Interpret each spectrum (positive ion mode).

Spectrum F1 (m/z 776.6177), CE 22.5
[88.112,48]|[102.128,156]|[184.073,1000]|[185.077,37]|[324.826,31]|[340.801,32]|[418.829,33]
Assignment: Lipid: PC 35:0 (C43H86NO8P, [M+H]+). Sum composition; the individual chains are not resolved. RT = 605 s.
Assigned peaks: 184.073 C5H15NO4P+; 102.128 C6H16N+; 88.112 C5H14N+

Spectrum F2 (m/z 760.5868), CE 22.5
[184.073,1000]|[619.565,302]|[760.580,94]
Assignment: Ion formula C42H83NO8P+; adduct and structure open. Likely class: Glycerophospholipids. RT = 606 s.
Assigned peaks: 760.580 precursor; 619.565 C40H75O4+ loss of C2H8NO4P; 184.073 C5H15NO4P+

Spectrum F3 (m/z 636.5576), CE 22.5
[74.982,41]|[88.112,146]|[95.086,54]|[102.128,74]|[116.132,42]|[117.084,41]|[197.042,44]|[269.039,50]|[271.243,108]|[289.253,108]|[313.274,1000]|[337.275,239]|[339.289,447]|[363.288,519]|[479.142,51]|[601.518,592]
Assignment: Ion formula C39H74NO5+; adduct and structure open. Likely class: Glycerolipids. RT = 606 s.
Assigned peaks: 601.518 C39H69O4+ loss of H2O + NH3; 363.288 C23H39O3+; 339.289 C21H39O3+; 337.275 C21H37O3+; 313.274 C19H37O3+; 289.253 C20H33O+; 271.243 C20H31+; 95.086 C7H11+

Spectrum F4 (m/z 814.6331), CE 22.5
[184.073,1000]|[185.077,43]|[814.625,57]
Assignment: Lipid: PC 38:2 (C46H88NO8P, [M+H]+). RT = 606 s.
Assigned peaks: 814.625 precursor; 184.073 C5H15NO4P+

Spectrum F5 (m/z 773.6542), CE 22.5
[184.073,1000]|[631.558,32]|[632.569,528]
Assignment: Lipid SM 39:1;O2 (C44H89N2O6P, [M+H]+); chains and positions are not fixed. RT = 606 s.
Assigned peaks: 184.073 C5H15NO4P+

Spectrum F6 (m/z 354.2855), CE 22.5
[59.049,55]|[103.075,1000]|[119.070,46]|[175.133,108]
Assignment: Likely formula C17H36O6 ([M+NH4]+, ion C17H40NO6+). Likely class: Organooxygen compounds. RT = 607 s.
Chance of each structure for C17H36O6 [M+NH4]+: CCCCOCCOCCOCOCCOCCOCCCC, p=0.24; none of these, p=0.76
Assigned peaks: 175.133 C9H19O3+ loss of C8H21NO3; 119.070 C5H11O3+; 103.075 C5H11O2+; 59.049 C3H7O+

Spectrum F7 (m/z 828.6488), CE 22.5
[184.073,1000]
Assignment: Ion formula C47H91NO8P+; adduct and structure open. Likely class: Glycerophospholipids. RT = 608 s.
Assigned peaks: 184.073 C5H15NO4P+

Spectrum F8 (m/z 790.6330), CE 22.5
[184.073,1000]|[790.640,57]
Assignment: Ion formula C44H89NO8P+; adduct and structure open. Likely class: Glycerophospholipids. RT = 608 s.
Assigned peaks: 790.640 precursor; 184.073 C5H15NO4P+

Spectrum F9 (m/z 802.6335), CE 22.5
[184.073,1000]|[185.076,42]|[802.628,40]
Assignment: Likely formula C45H88NO8P ([M+H]+, ion C45H89NO8P+). Likely class: Glycerophospholipids. RT = 609 s.
Assigned peaks: 802.628 precursor; 184.073 C5H15NO4P+

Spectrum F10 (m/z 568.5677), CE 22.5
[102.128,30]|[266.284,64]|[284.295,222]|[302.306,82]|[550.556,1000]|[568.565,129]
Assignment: C36H73NO3, seen as [M+H]+: Cer 36:0;O2. Only the total of carbons and double bonds is known. Belongs to ceramide. RT = 612 s.
Assigned peaks: 568.565 precursor; 550.556 C36H72NO2+ loss of H2O; 302.306 C18H40NO2+; 284.295 C18H38NO+; 266.284 C18H36N+

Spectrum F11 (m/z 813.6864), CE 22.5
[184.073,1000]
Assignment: Lipid SM 42:2;O2 (C47H93N2O6P, [M+H]+); chains and positions are not fixed. RT = 612 s.
Assigned peaks: 184.073 C5H15NO4P+

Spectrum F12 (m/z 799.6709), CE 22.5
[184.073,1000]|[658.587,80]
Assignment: [M+H]+ of SM 41:2;O2, C46H91N2O6P (rule-based lipid annotation). RT = 613 s.
Assigned peaks: 658.587 C39H81NO4P+ loss of C7H11NO2; 184.073 C5H15NO4P+

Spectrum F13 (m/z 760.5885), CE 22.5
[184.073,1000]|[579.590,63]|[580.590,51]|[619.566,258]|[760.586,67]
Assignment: Ion formula C42H83NO8P+; adduct and structure open. Likely class: Glycerophospholipids. RT = 614 s.
Assigned peaks: 760.586 precursor; 619.566 C40H75O4+ loss of C2H8NO4P; 184.073 C5H15NO4P+

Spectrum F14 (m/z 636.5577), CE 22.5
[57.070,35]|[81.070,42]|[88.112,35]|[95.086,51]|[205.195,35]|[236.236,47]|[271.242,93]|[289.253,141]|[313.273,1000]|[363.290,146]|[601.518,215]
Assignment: diacylglycerol; DG 16:0_20:3; C39H70O5; [M+NH4]+. RT = 614 s.
Assigned peaks: 601.518 C39H69O4+ loss of H2O + NH3; 363.290 C23H39O3+; 313.273 C19H37O3+; 289.253 C20H33O+; 271.242 C20H31+; 95.086 C7H11+; 81.070 C6H9+

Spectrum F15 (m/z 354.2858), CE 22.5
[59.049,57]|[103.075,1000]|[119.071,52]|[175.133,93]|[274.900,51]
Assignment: Likely formula C17H36O6 ([M+NH4]+, ion C17H40NO6+). Likely class: Organooxygen compounds. RT = 615 s.
Chance of each structure for C17H36O6 [M+NH4]+: CCCCOCCOCCOCOCCOCCOCCCC, p=0.24; none of these, p=0.76
Assigned peaks: 175.133 C9H19O3+ loss of C8H21NO3; 119.071 C5H11O3+; 103.075 C5H11O2+; 59.049 C3H7O+

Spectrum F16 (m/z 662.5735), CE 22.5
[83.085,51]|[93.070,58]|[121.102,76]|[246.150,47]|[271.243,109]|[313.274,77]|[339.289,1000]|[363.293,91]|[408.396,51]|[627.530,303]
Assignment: [M+NH4]+ of DG 18:1_20:3, C41H72O5 (rule-based lipid annotation). RT = 616 s.
Assigned peaks: 339.289 C21H39O3+; 313.274 C19H37O3+; 271.243 C20H31+; 246.150 C15H20NO2+; 121.102 C9H13+; 93.070 C7H9+; 83.085 C6H11+

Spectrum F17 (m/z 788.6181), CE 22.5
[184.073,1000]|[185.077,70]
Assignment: Likely formula C44H86NO8P ([M+H]+, ion C44H87NO8P+). Likely class: Glycerophospholipids. RT = 617 s.
Assigned peaks: 184.073 C5H15NO4P+

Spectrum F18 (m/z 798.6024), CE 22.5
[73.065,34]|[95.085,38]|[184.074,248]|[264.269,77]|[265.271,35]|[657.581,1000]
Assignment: Ion formula C45H85NO8P+; adduct and structure open. Likely class: Glycerophospholipids. RT = 617 s.
Assigned peaks: 657.581 C43H77O4+ loss of C2H8NO4P; 264.269 C18H34N+; 184.074 C5H15NO4P+

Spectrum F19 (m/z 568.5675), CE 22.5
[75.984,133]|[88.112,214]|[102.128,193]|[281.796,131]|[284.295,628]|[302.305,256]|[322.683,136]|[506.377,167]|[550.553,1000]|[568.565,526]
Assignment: Likely formula C36H73NO3 ([M+H]+, ion C36H74NO3+). Likely class: Sphingolipids. RT = 619 s.
Assigned peaks: 568.565 precursor; 550.553 C36H72NO2+ loss of H2O; 302.305 C18H40NO2+; 284.295 C18H38NO+; 102.128 C6H16N+; 88.112 C5H14N+

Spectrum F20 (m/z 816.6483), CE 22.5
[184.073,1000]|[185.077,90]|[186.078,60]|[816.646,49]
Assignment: Likely formula C46H90NO8P ([M+H]+, ion C46H91NO8P+). Likely class: Glycerophospholipids. RT = 619 s.
Assigned peaks: 816.646 precursor; 184.073 C5H15NO4P+

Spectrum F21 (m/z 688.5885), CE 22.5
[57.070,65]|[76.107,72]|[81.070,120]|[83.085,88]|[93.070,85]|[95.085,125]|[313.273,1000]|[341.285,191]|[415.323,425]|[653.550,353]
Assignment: DG 16:0_24:5, C43H74O5, [M+NH4]+; diacylglycerol by its class-specific fragments. Chain lengths come from the fragments; sn-positions and double-bond positions are open. RT = 620 s.
Assigned peaks: 653.550 C43H73O4+ loss of H2O + NH3; 415.323 C27H43O3+; 341.285 C24H37O+; 313.273 C19H37O3+; 95.085 C7H11+; 93.070 C7H9+; 83.085 C6H11+; 81.070 C6H9+; 57.070 C4H9+

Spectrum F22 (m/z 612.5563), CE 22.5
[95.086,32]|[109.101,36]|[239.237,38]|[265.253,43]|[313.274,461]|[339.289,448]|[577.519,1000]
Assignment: Lipid: DG 16:0_18:1 (C37H70O5, [M+NH4]+). Double-bond positions are not determined. RT = 624 s.
Assigned peaks: 577.519 C37H69O4+ loss of H2O + NH3; 339.289 C21H39O3+; 313.274 C19H37O3+; 265.253 C18H33O+

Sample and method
Organism or sample type: Homo sapiens
Acquired on: Thermo Q Exactive Orbitrap
Study design: Monophasic lipid extraction was characterised in HepG2 cancer cells. Cells were treated with a desaturase inhibitor for 24 h and compared with untreated controls to see changes in lipid families.
Method: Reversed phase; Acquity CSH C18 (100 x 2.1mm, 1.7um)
Material: HepG2 cells
Strain: HepG2
Treatment: desaturase inhibitor
Time: 24 h
Data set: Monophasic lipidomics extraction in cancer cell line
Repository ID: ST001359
